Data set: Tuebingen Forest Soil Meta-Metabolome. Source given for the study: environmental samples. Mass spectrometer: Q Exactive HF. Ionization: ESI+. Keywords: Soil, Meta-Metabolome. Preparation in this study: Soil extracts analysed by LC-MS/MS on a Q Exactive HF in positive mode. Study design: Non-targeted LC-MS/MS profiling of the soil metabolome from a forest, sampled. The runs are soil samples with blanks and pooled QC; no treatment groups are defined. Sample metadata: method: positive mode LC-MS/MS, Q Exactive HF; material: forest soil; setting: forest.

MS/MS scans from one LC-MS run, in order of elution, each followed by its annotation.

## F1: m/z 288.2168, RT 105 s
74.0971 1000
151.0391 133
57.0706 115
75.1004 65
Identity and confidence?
Composition C15H30NO4+; not identified further. (p = 1.00).
Fragment ions: 57.0706 = C4H9+

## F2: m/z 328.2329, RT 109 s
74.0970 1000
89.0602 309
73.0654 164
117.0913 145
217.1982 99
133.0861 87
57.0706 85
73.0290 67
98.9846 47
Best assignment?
Composition C14H34NO7+; not identified further. (p = 0.99).
Fragment ions: 57.0706 = C4H9+; 73.0290 = C3H5O2+; 73.0654 = C4H9O+; 89.0602 = C4H9O2+; 117.0913 = C6H13O2+; 133.0861 = C6H13O3+

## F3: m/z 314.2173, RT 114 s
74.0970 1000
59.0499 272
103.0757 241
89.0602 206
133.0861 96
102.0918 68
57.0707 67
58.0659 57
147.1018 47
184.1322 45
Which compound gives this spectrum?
Composition C13H32NO7+; not identified further. (p = 1.00).
Fragment ions: 57.0707 = C4H9+; 59.0499 = C3H7O+; 89.0602 = C4H9O2+; 103.0757 = C5H11O2+; 133.0861 = C6H13O3+; 147.1018 = C7H15O3+

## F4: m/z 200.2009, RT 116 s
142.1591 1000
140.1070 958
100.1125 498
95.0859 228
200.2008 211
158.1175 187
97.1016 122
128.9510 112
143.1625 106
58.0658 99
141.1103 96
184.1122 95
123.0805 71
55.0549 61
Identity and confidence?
Ion C12H26NO+, likely [M+H]+ of C12H25NO; structure open. (p = 0.97).
Fragment ions: 55.0549 = C4H7+; 58.0658 = C3H8N+; 95.0859 = C7H11+; 97.1016 = C7H13+; 100.1125 = C6H14N+; 142.1591 = C9H20N+; 200.2008 = C12H26NO+ (precursor)

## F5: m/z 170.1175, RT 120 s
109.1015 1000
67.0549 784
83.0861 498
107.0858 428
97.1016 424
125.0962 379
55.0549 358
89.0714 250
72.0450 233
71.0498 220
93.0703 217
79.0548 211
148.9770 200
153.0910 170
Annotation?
Composition C9H16NO2+; not identified further. (p = 0.98).
Fragment ions: 55.0549 = C4H7+; 67.0549 = C5H7+; 71.0498 = C4H7O+; 72.0450 = C3H6NO+; 79.0548 = C6H7+; 83.0861 = C6H11+; 93.0703 = C7H9+; 97.1016 = C7H13+; 107.0858 = C8H11+; 109.1015 = C8H13+; 125.0962 = C8H13O+; 153.0910 = C9H13O2+

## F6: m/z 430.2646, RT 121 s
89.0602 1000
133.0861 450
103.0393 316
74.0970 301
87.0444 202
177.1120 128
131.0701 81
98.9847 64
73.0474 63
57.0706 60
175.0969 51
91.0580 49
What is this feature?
Composition C18H40NO10+; not identified further. Likely class: Carboxylic acids and derivatives. (p = 1.00).
Fragment ions: 57.0706 = C4H9+; 87.0444 = C4H7O2+; 89.0602 = C4H9O2+; 103.0393 = C4H7O3+; 131.0701 = C6H11O3+; 133.0861 = C6H13O3+; 175.0969 = C8H15O4+; 177.1120 = C8H17O4+

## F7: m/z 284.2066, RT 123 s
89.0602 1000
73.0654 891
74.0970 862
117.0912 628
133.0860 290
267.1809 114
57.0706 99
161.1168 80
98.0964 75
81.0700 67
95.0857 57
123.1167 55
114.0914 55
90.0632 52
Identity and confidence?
Composition C12H30NO6+; not identified further. (p = 1.00).
Fragment ions: 57.0706 = C4H9+; 73.0654 = C4H9O+; 81.0700 = C6H9+; 89.0602 = C4H9O2+; 95.0857 = C7H11+; 117.0912 = C6H13O2+; 123.1167 = C9H15+; 133.0860 = C6H13O3+; 267.1809 = C12H27O6+

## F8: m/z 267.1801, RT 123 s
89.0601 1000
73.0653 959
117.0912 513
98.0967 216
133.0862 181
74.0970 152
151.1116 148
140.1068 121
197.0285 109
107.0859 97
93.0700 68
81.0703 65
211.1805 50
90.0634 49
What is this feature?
Ion C12H27O6+, likely [M+H]+ of C12H26O6; structure open. (p = 0.99).
Fragment ions: 73.0653 = C4H9O+; 81.0703 = C6H9+; 89.0601 = C4H9O2+; 93.0700 = C7H9+; 107.0859 = C8H11+; 117.0912 = C6H13O2+; 133.0862 = C6H13O3+; 151.1116 = C10H15O+
Candidates for C12H26O6 [M+H]+, with the chance of each: 3,6,9,12,15-Pentaoxaheptadecan-1-ol, CCOCCOCCOCCOCCOCCO 0.26; other 0.74

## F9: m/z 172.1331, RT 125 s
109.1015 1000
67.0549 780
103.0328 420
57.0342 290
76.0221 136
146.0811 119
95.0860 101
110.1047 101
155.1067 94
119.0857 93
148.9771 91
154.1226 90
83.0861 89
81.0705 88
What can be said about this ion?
Composition C9H18NO2+; not identified further. (p = 1.00).
Fragment ions: 57.0342 = C3H5O+; 67.0549 = C5H7+; 81.0705 = C6H9+; 83.0861 = C6H11+; 95.0860 = C7H11+; 109.1015 = C8H13+; 119.0857 = C9H11+; 154.1226 = C9H16NO+; 155.1067 = C9H15O2+

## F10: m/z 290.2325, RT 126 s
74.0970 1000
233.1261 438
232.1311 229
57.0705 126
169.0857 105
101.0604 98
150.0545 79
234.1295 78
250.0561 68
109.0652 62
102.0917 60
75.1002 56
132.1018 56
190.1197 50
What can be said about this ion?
Composition C15H32NO4+; not identified further. (p = 0.93).
Fragment ions: 57.0705 = C4H9+; 101.0604 = C5H9O2+; 109.0652 = C7H9O+

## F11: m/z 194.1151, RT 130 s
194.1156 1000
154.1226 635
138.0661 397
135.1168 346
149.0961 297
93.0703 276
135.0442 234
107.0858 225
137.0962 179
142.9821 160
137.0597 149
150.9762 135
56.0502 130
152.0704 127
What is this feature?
Composition C9H17NNaO2+; not identified further. Another ion of the same compound would help confirm this. (p = 0.93).
Fragment ions: 56.0502 = C3H6N+; 93.0703 = C7H9+; 107.0858 = C8H11+; 137.0962 = C9H13O+; 154.1226 = C9H16NO+; 194.1156 = C9H17NNaO2+ (precursor)

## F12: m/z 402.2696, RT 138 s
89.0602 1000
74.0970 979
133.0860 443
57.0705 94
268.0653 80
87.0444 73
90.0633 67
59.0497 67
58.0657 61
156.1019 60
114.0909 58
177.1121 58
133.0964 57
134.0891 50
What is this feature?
Composition C17H40NO9+; not identified further. (p = 0.97).
Fragment ions: 57.0705 = C4H9+; 59.0497 = C3H7O+; 87.0444 = C4H7O2+; 89.0602 = C4H9O2+; 133.0860 = C6H13O3+; 156.1019 = C8H14NO2+; 177.1121 = C8H17O4+

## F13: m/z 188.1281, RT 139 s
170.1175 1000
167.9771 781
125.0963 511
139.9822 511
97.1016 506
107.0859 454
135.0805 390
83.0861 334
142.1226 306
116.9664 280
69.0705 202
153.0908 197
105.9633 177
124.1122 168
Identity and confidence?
Composition C9H18NO3+; not identified further. (p = 0.98).
Fragment ions: 69.0705 = C5H9+; 83.0861 = C6H11+; 97.1016 = C7H13+; 107.0859 = C8H11+; 124.1122 = C8H14N+; 125.0963 = C8H13O+; 135.0805 = C9H11O+; 142.1226 = C8H16NO+; 153.0908 = C9H13O2+; 170.1175 = C9H16NO2+

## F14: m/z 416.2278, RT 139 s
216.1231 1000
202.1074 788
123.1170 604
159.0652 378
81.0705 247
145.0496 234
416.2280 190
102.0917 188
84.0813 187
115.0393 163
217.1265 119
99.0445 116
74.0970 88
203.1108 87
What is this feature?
Ion C20H34NO8+, likely [M+H]+ of C20H33NO8; structure open. (p = 0.95).
Fragment ions: 74.0970 = C4H12N+; 81.0705 = C6H9+; 84.0813 = C5H10N+; 99.0445 = C5H7O2+; 102.0917 = C5H12NO+; 115.0393 = C5H7O3+; 123.1170 = C9H15+; 145.0496 = C6H9O4+; 159.0652 = C7H11O4+; 202.1074 = C9H16NO4+; 216.1231 = C10H18NO4+; 416.2280 = C20H34NO8+ (precursor)

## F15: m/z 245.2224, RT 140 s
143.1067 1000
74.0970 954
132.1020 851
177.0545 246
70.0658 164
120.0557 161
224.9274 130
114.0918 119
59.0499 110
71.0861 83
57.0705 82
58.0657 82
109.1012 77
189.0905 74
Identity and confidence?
Composition C13H29N2O2+; not identified further. Another ion of the same compound would help confirm this. (p = 0.92).
Fragment ions: 57.0705 = C4H9+; 58.0657 = C3H8N+; 59.0499 = C3H7O+; 70.0658 = C4H8N+; 71.0861 = C5H11+; 74.0970 = C4H12N+; 109.1012 = C8H13+; 114.0918 = C6H12NO+; 132.1020 = C6H14NO2+; 143.1067 = C8H15O2+

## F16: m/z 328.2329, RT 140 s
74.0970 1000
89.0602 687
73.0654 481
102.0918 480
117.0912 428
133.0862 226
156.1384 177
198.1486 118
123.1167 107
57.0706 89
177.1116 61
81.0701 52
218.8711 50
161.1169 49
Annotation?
Composition C14H34NO7+; not identified further. (p = 0.99).
Fragment ions: 57.0706 = C4H9+; 73.0654 = C4H9O+; 81.0701 = C6H9+; 89.0602 = C4H9O2+; 117.0912 = C6H13O2+; 123.1167 = C9H15+; 133.0862 = C6H13O3+; 156.1384 = C9H18NO+; 161.1169 = C8H17O3+; 198.1486 = C11H20NO2+

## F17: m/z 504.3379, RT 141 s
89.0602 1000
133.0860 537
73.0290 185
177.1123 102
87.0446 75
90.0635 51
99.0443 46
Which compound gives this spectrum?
Ion C22H50NO11+, likely [M+NH4]+ of C22H46O11; structure open. Likely class: Organooxygen compounds. (p = 0.94).
Fragment ions: 73.0290 = C3H5O2+; 87.0446 = C4H7O2+; 89.0602 = C4H9O2+; 99.0443 = C5H7O2+; 133.0860 = C6H13O3+; 177.1123 = C8H17O4+
Candidates for C22H46O11 [M+NH4]+, with the chance of each: CCOCCOCCOCCOCCOCCOCCOCCOCCOCCOCCO 0.50; CCC(O)COCCOCCOCCOCCOCCOCCOCCOCCOCCO 0.04; other 0.46

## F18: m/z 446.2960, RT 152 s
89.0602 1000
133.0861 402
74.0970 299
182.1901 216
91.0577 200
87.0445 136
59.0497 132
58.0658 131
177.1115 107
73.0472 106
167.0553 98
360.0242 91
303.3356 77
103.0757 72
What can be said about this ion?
Composition C19H44NO10+; not identified further. Likely class: Organooxygen compounds. (p = 0.97).
Fragment ions: 59.0497 = C3H7O+; 87.0445 = C4H7O2+; 89.0602 = C4H9O2+; 103.0757 = C5H11O2+; 133.0861 = C6H13O3+; 167.0553 = C5H11O6+; 182.1901 = C12H24N+

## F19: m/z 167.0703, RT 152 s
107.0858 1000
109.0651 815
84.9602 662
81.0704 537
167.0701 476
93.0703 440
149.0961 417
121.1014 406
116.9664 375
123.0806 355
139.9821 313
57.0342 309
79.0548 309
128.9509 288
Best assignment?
Composition C9H11O3+; not identified further. (p = 1.00).
Fragment ions: 57.0342 = C3H5O+; 79.0548 = C6H7+; 81.0704 = C6H9+; 93.0703 = C7H9+; 109.0651 = C7H9O+; 123.0806 = C8H11O+; 167.0701 = C9H11O3+ (precursor)

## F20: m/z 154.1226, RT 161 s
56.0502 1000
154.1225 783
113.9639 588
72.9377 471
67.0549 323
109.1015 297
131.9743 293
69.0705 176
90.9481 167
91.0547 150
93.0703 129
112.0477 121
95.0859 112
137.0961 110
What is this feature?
Composition C9H16NO+; not identified further. (p = 0.99).
Fragment ions: 56.0502 = C3H6N+; 67.0549 = C5H7+; 69.0705 = C5H9+; 91.0547 = C7H7+; 93.0703 = C7H9+; 95.0859 = C7H11+; 109.1015 = C8H13+; 137.0961 = C9H13O+; 154.1225 = C9H16NO+ (precursor)

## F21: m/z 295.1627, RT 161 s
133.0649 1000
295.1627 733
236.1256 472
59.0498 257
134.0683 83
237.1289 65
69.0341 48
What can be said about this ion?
Composition C13H24N2NaO4+; not identified further. Another ion of the same compound would help confirm this. (p = 0.91).
Fragment ions: 59.0498 = C3H7O+; 69.0341 = C4H5O+; 133.0649 = C9H9O+; 236.1256 = C11H19NNaO3+; 295.1627 = C13H24N2NaO4+ (precursor)

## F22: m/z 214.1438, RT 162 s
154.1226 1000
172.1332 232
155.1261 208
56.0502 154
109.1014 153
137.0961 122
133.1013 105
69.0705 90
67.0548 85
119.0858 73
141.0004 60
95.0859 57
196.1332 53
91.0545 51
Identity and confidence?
Composition C11H20NO3+; not identified further. (p = 0.99).
Fragment ions: 56.0502 = C3H6N+; 67.0548 = C5H7+; 69.0705 = C5H9+; 91.0545 = C7H7+; 95.0859 = C7H11+; 109.1014 = C8H13+; 119.0858 = C9H11+; 133.1013 = C10H13+; 137.0961 = C9H13O+; 154.1226 = C9H16NO+; 172.1332 = C9H18NO2+; 196.1332 = C11H18NO2+

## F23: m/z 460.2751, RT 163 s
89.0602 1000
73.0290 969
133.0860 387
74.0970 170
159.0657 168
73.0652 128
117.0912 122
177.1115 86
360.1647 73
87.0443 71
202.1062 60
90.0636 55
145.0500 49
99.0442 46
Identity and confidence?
Ion C19H42NO11+, likely [M+NH4]+ of C19H38O11; structure open. Likely class: Carboxylic acids and derivatives. (p = 0.92).
Fragment ions: 73.0290 = C3H5O2+; 73.0652 = C4H9O+; 87.0443 = C4H7O2+; 89.0602 = C4H9O2+; 99.0442 = C5H7O2+; 117.0912 = C6H13O2+; 133.0860 = C6H13O3+; 145.0500 = C6H9O4+; 159.0657 = C7H11O4+
Candidates for C19H38O11 [M+NH4]+, with the chance of each: O=COCCOCCOCCOCCOCCOCCOCCOCCOCCO (in silico) 0.21; other 0.79

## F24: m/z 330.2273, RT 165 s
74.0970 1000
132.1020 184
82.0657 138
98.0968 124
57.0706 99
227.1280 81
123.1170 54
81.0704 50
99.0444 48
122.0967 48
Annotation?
Composition C17H32NO5+; not identified further. (p = 0.95).
Fragment ions: 57.0706 = C4H9+; 74.0970 = C4H12N+; 81.0704 = C6H9+; 82.0657 = C5H8N+; 98.0968 = C6H12N+; 99.0444 = C5H7O2+; 122.0967 = C8H12N+; 123.1170 = C9H15+; 132.1020 = C6H14NO2+; 227.1280 = C12H19O4+

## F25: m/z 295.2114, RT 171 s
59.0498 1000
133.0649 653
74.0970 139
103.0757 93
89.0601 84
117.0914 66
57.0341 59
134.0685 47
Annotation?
Ion C14H31O6+, likely [M+H]+ of C14H30O6; structure open. (p = 0.93).
Fragment ions: 57.0341 = C3H5O+; 59.0498 = C3H7O+; 89.0601 = C4H9O2+; 103.0757 = C5H11O2+; 117.0914 = C6H13O2+; 133.0649 = C9H9O+

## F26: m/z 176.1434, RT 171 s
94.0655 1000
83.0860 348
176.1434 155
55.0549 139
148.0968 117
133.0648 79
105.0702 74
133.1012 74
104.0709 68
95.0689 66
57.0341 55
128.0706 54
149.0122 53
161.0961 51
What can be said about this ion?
Composition C12H18N+; not identified further. (p = 0.97).
Fragment ions: 55.0549 = C4H7+; 83.0860 = C6H11+; 94.0655 = C6H8N+; 105.0702 = C8H9+; 133.1012 = C10H13+; 176.1434 = C12H18N+ (precursor)

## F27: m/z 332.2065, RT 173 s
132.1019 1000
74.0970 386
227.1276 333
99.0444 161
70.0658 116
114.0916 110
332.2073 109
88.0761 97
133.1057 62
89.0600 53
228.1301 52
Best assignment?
Composition C16H30NO6+; not identified further. (p = 0.92).
Fragment ions: 89.0600 = C4H9O2+; 99.0444 = C5H7O2+; 227.1276 = C12H19O4+; 332.2073 = C16H30NO6+ (precursor)

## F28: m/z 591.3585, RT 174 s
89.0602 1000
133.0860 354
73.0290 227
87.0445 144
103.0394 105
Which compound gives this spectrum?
Tentative: HO-PEG13-OH (C26H54O14, [M+H]+), OCCOCCOCCOCCOCCOCCOCCOCCOCCOCCOCCOCCOCCO, or a close isomer.
Fragment ions: 87.0445 = C4H7O2+; 89.0602 = C4H9O2+; 133.0860 = C6H13O3+

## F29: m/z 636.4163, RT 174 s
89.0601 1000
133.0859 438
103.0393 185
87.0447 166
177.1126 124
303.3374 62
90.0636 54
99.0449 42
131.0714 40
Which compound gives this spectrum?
Ion C28H62NO14+, likely [M+NH4]+ of C28H58O14; structure open. (p = 0.92).
Fragment ions: 87.0447 = C4H7O2+; 89.0601 = C4H9O2+; 99.0449 = C5H7O2+; 103.0393 = C4H7O3+; 131.0714 = C6H11O3+; 133.0859 = C6H13O3+; 177.1126 = C8H17O4+
Candidates for C28H58O14 [M+NH4]+, with the chance of each: CCOCCOCCOCCOCCOCCOCCOCCOCCOCCOCCOCCOCCOCCO 0.19; OCCOCCOCCOCCOCCOCCOCCCCOCCOCCOCCOCCOCCOCCO (in silico) 0.13; other 0.68

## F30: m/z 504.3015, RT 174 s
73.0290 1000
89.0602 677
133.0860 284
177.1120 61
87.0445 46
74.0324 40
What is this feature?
Ion C21H46NO12+, likely [M+NH4]+ of C21H42O12; structure open. Likely class: Carboxylic acids and derivatives. (p = 0.93).
Fragment ions: 73.0290 = C3H5O2+; 87.0445 = C4H7O2+; 89.0602 = C4H9O2+; 133.0860 = C6H13O3+; 177.1120 = C8H17O4+

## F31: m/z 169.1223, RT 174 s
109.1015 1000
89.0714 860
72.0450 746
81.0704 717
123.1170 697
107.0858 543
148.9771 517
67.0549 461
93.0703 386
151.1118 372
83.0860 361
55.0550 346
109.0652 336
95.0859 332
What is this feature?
Composition C10H17O2+; not identified further. (p = 1.00).
Fragment ions: 55.0550 = C4H7+; 67.0549 = C5H7+; 81.0704 = C6H9+; 83.0860 = C6H11+; 93.0703 = C7H9+; 95.0859 = C7H11+; 107.0858 = C8H11+; 109.0652 = C7H9O+; 109.1015 = C8H13+; 123.1170 = C9H15+; 151.1118 = C10H15O+

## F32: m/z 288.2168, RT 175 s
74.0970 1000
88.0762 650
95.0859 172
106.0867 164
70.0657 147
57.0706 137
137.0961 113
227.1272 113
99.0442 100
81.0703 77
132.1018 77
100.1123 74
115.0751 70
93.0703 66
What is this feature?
Composition C15H30NO4+; not identified further. (p = 1.00).
Fragment ions: 57.0706 = C4H9+; 81.0703 = C6H9+; 93.0703 = C7H9+; 95.0859 = C7H11+; 99.0442 = C5H7O2+; 115.0751 = C6H11O2+; 137.0961 = C9H13O+

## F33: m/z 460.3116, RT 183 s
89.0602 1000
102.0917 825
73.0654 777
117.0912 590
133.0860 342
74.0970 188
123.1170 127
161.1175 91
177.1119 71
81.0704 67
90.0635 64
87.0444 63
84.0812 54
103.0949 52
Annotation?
Composition C20H46NO10+; not identified further. (p = 1.00).
Fragment ions: 73.0654 = C4H9O+; 81.0704 = C6H9+; 87.0444 = C4H7O2+; 89.0602 = C4H9O2+; 117.0912 = C6H13O2+; 123.1170 = C9H15+; 133.0860 = C6H13O3+; 161.1175 = C8H17O3+; 177.1119 = C8H17O4+
